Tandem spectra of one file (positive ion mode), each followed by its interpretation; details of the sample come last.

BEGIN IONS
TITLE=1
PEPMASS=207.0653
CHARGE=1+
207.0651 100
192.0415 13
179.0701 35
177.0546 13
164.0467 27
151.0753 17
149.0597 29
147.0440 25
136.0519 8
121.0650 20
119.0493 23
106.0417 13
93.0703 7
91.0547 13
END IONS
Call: Composition C11H11O4+; not identified further. (p = 1.00). Observed at 230 s.
Peak formulas, by exact mass: 91.0547 = C7H7+ | 93.0703 = C7H9+ | 106.0417 = C7H6O+• | 119.0493 = C8H7O+ loss of C3H4O3 | 121.0650 = C8H9O+ loss of C3H2O3 | 136.0519 = C8H8O2+• | 147.0440 = C9H7O2+ loss of C2H4O2 | 149.0597 = C9H9O2+ loss of C2H2O2 | 151.0753 = C9H11O2+ loss of C2O2 | 164.0467 = C9H8O3+• | 177.0546 = C10H9O3+ loss of CH2O | 179.0701 = C10H11O3+ loss of CO | 192.0415 = C10H8O4+• | 207.0651 = precursor

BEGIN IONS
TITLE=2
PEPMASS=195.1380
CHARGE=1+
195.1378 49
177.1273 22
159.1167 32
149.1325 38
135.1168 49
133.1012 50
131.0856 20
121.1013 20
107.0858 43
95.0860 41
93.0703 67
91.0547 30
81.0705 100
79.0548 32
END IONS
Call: Composition C12H19O2+; not identified further. (p = 1.00). Observed at 230 s.
Peak formulas, by exact mass: 79.0548 = C6H7+ | 81.0705 = C6H9+ | 91.0547 = C7H7+ | 93.0703 = C7H9+ | 95.0860 = C7H11+ | 107.0858 = C8H11+ loss of C4H8O2 | 121.1013 = C9H13+ loss of C3H6O2 | 131.0856 = C10H11+ loss of C2H8O2 | 135.1168 = C10H15+ loss of C2H4O2 | 149.1325 = C11H17+ loss of CH2O2 | 159.1167 = C12H15+ loss of 2 H2O | 177.1273 = C12H17O+ loss of H2O | 195.1378 = precursor

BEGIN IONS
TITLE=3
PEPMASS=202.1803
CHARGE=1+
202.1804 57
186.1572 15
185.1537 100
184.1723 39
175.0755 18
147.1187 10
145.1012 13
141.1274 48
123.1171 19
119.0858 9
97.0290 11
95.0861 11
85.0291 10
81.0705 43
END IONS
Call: Composition C11H24NO2+; not identified further. (p = 1.00). Observed at 230 s.
Peak formulas, by exact mass: 81.0705 = C6H9+ | 85.0291 = C4H5O2+ | 95.0861 = C7H11+ | 123.1171 = C9H15+ loss of C2H9NO2 | 141.1274 = C9H17O+ loss of C2H7NO | 185.1537 = C11H21O2+ loss of NH3 | 202.1804 = precursor

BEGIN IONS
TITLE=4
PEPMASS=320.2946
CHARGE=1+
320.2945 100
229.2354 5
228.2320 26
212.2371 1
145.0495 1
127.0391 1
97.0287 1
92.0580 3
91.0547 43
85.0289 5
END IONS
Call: C21H38NO+; most likely C21H38NO as [M]+. No structure assigned. Class: Benzene and substituted derivatives. (p = 0.92). Observed at 231 s.
Peak formulas, by exact mass: 91.0547 = C7H7+ | 228.2320 = C14H30NO+ loss of C7H8 | 320.2945 = precursor
Chance of each structure for C21H38NO [M]+: benzyl-(12-hydroxydodecyl)-dimethylazanium, C[N+](C)(CCCCCCCCCCCCO)Cc1ccccc1, p=0.48 | benzyl-(2-hydroxydodecyl)-dimethylazanium, CCCCCCCCCCC(O)C[N+](C)(C)Cc1ccccc1, p=0.12 | benzyl-(11-hydroxydodecyl)-dimethylazanium, CC(O)CCCCCCCCCC[N+](C)(C)Cc1ccccc1, p=0.10 | not listed, p=0.30

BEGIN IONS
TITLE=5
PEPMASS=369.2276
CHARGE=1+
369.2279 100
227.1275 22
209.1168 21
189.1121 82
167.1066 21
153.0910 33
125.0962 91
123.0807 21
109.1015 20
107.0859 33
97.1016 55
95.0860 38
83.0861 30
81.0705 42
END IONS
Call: Composition C20H33O6+; not identified further. (p = 1.00). Observed at 231 s.
Peak formulas, by exact mass: 81.0705 = C6H9+ | 83.0861 = C6H11+ | 95.0860 = C7H11+ | 97.1016 = C7H13+ | 107.0859 = C8H11+ | 109.1015 = C8H13+ | 123.0807 = C8H11O+ | 125.0962 = C8H13O+ | 153.0910 = C9H13O2+ | 167.1066 = C10H15O2+ | 189.1121 = C9H17O4+ | 209.1168 = C12H17O3+ | 227.1275 = C12H19O4+ | 369.2279 = precursor

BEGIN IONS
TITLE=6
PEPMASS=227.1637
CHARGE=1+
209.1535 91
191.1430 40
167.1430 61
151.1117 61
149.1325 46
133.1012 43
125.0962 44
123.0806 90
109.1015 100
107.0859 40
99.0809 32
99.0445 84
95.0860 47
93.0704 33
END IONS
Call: C13H23O3+; most likely C13H22O3 as [M+H]+. No structure assigned. (p = 0.96). Observed at 232 s.
Peak formulas, by exact mass: 93.0704 = C7H9+ | 95.0860 = C7H11+ | 99.0445 = C5H7O2+ | 99.0809 = C6H11O+ | 107.0859 = C8H11+ | 109.1015 = C8H13+ | 123.0806 = C8H11O+ | 125.0962 = C8H13O+ | 149.1325 = C11H17+ loss of C2H6O3 | 151.1117 = C10H15O+ loss of C3H8O2 | 167.1430 = C11H19O+ loss of C2H4O2 | 191.1430 = C13H19O+ loss of 2 H2O | 209.1535 = C13H21O2+ loss of H2O

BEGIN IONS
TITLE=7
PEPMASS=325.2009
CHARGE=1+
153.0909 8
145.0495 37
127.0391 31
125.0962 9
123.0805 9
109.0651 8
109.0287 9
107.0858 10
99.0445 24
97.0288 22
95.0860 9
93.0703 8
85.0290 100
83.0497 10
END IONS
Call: Composition C18H29O5+; not identified further. (p = 0.93). Observed at 233 s.
Peak formulas, by exact mass: 83.0497 = C5H7O+ | 85.0290 = C4H5O2+ | 93.0703 = C7H9+ | 95.0860 = C7H11+ | 97.0288 = C5H5O2+ | 99.0445 = C5H7O2+ | 107.0858 = C8H11+ | 109.0287 = C6H5O2+ | 109.0651 = C7H9O+ | 123.0805 = C8H11O+ | 125.0962 = C8H13O+ | 127.0391 = C6H7O3+ | 145.0495 = C6H9O4+ | 153.0909 = C9H13O2+

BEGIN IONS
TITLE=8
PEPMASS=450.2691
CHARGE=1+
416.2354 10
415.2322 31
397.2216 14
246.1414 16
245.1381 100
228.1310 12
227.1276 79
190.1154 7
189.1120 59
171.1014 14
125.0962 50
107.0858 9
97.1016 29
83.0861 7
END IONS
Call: Ion formula probably C21H40NO9+. Observed at 238 s.
Peak formulas, by exact mass: 83.0861 = C6H11+ | 97.1016 = C7H13+ | 107.0858 = C8H11+ | 125.0962 = C8H13O+ | 171.1014 = C9H15O3+ | 189.1120 = C9H17O4+ | 227.1276 = C12H19O4+ | 245.1381 = C12H21O5+ | 397.2216 = C21H33O7+ loss of 2 H2O + NH3 | 415.2322 = C21H35O8+ loss of H2O + NH3

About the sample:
Listed for the study as a whole: Homo sapiens, environmental samples
Mass spectrometer: Orbitrap (Q-Exactive)
Preparation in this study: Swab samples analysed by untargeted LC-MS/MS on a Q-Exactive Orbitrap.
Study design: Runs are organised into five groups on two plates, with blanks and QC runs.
Material: swab
Repository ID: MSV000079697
